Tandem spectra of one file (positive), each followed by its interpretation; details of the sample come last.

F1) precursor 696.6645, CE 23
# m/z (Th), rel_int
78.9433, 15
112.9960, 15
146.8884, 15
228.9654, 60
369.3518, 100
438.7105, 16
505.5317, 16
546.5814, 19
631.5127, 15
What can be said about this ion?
CE 20:1, C47H82O2, [M+NH4]+; cholesteryl ester by its class-specific fragments. Retention 12.7 min.
Annotated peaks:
  369.3518 C27H45+

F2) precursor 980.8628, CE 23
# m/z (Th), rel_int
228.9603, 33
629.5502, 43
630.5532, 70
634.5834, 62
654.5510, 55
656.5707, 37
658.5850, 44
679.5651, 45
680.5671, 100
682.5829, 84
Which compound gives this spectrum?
[M+NH4]+ of TG 60:6, C63H110O6 (rule-based lipid annotation). Retention 12.8 min.
Annotated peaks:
  629.5502 C41H73O4+
  679.5651 C45H75O4+

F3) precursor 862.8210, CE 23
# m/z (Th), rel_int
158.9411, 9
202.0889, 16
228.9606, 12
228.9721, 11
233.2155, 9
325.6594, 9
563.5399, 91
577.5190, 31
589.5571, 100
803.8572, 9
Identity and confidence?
Ion C55H108NO5+, likely [M+NH4]+ of C55H104O5; structure open. Confidence 0.95. Retention 12.9 min.
Annotated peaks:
  563.5399 C37H71O3+
  577.5190 C37H69O4+
  589.5571 C39H73O3+

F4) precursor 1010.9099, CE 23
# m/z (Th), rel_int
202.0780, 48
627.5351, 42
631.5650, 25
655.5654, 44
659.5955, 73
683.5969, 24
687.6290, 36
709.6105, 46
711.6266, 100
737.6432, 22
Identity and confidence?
triacylglycerol; TG 62:5; C65H116O6; [M+NH4]+. Retention 13.4 min.
Annotated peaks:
  202.0780 C16H10+•
  627.5351 C41H71O4+
  631.5650 C41H75O4+
  655.5654 C43H75O4+
  659.5955 C43H79O4+
  683.5969 C45H79O4+
  687.6290 C45H83O4+
  709.6105 C47H81O4+
  711.6266 C47H83O4+
  737.6432 C49H85O4+

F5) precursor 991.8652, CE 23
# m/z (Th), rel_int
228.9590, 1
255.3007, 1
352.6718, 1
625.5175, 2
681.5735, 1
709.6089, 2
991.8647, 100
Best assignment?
Ion formula probably C63H116NaO6+. Retention 13.6 min.
Annotated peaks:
  709.6089 C45H82NaO4+
  991.8647 C63H116NaO6+ precursor

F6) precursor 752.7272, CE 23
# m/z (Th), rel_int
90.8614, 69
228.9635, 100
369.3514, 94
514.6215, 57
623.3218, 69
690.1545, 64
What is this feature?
Level 3: CE 24:1 | C51H90O2 | [M+NH4]+. Retention 13.6 min.
Annotated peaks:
  369.3514 C27H45+

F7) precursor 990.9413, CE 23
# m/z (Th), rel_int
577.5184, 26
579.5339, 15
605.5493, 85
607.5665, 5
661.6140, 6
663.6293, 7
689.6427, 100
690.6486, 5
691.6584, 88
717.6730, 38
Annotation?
Level 3: TG 60:1 | C63H120O6 | [M+NH4]+. Sum composition; the individual chains are not resolved. Retention 14.2 min.
Annotated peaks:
  577.5184 C37H69O4+
  579.5339 C37H71O4+
  605.5493 C39H73O4+
  607.5665 C39H75O4+
  661.6140 C43H81O4+
  663.6293 C43H83O4+
  689.6427 C45H85O4+
  691.6584 C45H87O4+
  717.6730 C47H89O4+

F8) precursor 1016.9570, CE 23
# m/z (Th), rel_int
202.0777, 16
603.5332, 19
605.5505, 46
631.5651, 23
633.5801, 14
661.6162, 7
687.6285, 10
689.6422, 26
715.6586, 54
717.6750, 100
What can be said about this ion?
Lipid: TG 62:2 (C65H122O6, [M+NH4]+). Sum composition; the individual chains are not resolved. Retention 14.2 min.
Annotated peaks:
  603.5332 C39H71O4+
  605.5505 C39H73O4+
  631.5651 C41H75O4+
  633.5801 C41H77O4+
  687.6285 C45H83O4+
  689.6422 C45H85O4+
  715.6586 C47H87O4+
  717.6750 C47H89O4+

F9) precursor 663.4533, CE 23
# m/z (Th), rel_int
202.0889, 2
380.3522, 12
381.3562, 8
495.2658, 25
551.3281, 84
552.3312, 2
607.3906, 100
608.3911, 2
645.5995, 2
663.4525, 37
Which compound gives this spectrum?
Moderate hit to Tris(2,4-di-tert-butylphenyl)phosphate, CC(C)(C)c1ccc(OP(=O)(Oc2ccc(C(C)(C)C)cc2C(C)(C)C)Oc2ccc(C(C)(C)C)cc2C(C)(C)C)c(C(C)(C)C)c1; C42H63O4P as [M+H]+. The formula is firmer than the structure. Retention 16.7 min.
Annotated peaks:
  495.2658 C30H40O4P+ (C12H24 lost)
  551.3281 C34H48O4P+ (C8H16 lost)
  607.3906 C38H56O4P+ (C4H8 lost)
  663.4525 C42H64O4P+ precursor

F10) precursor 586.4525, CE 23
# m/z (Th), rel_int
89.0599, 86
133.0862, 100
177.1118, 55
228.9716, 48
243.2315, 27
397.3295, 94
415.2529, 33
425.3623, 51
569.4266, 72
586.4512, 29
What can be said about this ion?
Ion C29H64NO10+, likely [M+NH4]+ of C29H60O10; structure open. Confidence 0.94. Retention 19.9 min.
Candidates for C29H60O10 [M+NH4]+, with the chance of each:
  CCCCCCCCCCCOCCOCCOCCOCCOCCOCCOCCOCCOCCO 0.52
  something else 0.48
Annotated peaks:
  89.0599 C4H9O2+
  133.0862 C6H13O3+
  177.1118 C8H17O4+
  243.2315 C15H31O2+
  415.2529 C18H39O10+ (C11H25N lost)
  425.3623 C26H49O4+ (C3H15NO6 lost)
  569.4266 C29H61O10+ (NH3 lost)
  586.4512 C29H64NO10+ precursor

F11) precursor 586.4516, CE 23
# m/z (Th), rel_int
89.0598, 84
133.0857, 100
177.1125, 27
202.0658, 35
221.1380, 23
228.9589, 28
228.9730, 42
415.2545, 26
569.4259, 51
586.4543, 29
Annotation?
Ion formula C29H64NO10+; adduct and structure open. Confidence 1.00. Retention 26.6 min.
Annotated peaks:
  89.0598 C4H9O2+
  133.0857 C6H13O3+
  177.1125 C8H17O4+
  221.1380 C10H21O5+
  415.2545 C18H39O10+ (C11H25N lost)
  569.4259 C29H61O10+ (NH3 lost)
  586.4543 C29H64NO10+ precursor

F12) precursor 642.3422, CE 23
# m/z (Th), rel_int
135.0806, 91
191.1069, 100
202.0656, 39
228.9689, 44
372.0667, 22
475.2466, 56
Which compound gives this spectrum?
Ion formula C39H48NO7+; adduct and structure open. Confidence 0.97. Retention 26.7 min.
Annotated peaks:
  135.0806 C9H11O+
  191.1069 C12H15O2+
  202.0656 C15H8N+
  475.2466 C30H35O5+ (C9H13NO2 lost)

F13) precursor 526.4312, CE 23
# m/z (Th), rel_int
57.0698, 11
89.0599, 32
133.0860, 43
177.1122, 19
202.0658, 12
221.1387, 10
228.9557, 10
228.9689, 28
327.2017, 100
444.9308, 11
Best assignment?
Ion C27H60NO8+, likely [M+NH4]+ of C27H56O8; structure open. Confidence 0.90. Retention 26.9 min.
Candidates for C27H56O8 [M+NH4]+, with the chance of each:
  CCCCCCCCCCCC(C)OCCOCCOCCOCCOCCOCCOCCO (in silico) 0.07
  CCCCCCCCCCCCCOCCOCCOCCOCCOCCOCCOCCO 0.07
  something else 0.86
Annotated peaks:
  57.0698 C4H9+
  327.2017 C14H31O8+ (C13H29N lost)

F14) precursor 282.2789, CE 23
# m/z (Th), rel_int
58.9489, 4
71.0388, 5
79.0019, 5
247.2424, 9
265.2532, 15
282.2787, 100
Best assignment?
Ion formula C18H36NO+; adduct and structure open. Possibly formed in the source. Confidence 0.99. Retention 27.1 min.
Annotated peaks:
  247.2424 C18H31+ (H2O + NH3 lost)
  265.2532 C18H33O+ (NH3 lost)
  282.2787 C18H36NO+ precursor

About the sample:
Organism or sample type: Homo sapiens
Instrument: Thermo Orbitrap Exploris 240
Time: 24 hours post infection
Material: cultured fibroblast cells
Treatment: mock infection
Strain: HFF-hTERT fibroblasts
This injection: infection status: Uninfected
Project: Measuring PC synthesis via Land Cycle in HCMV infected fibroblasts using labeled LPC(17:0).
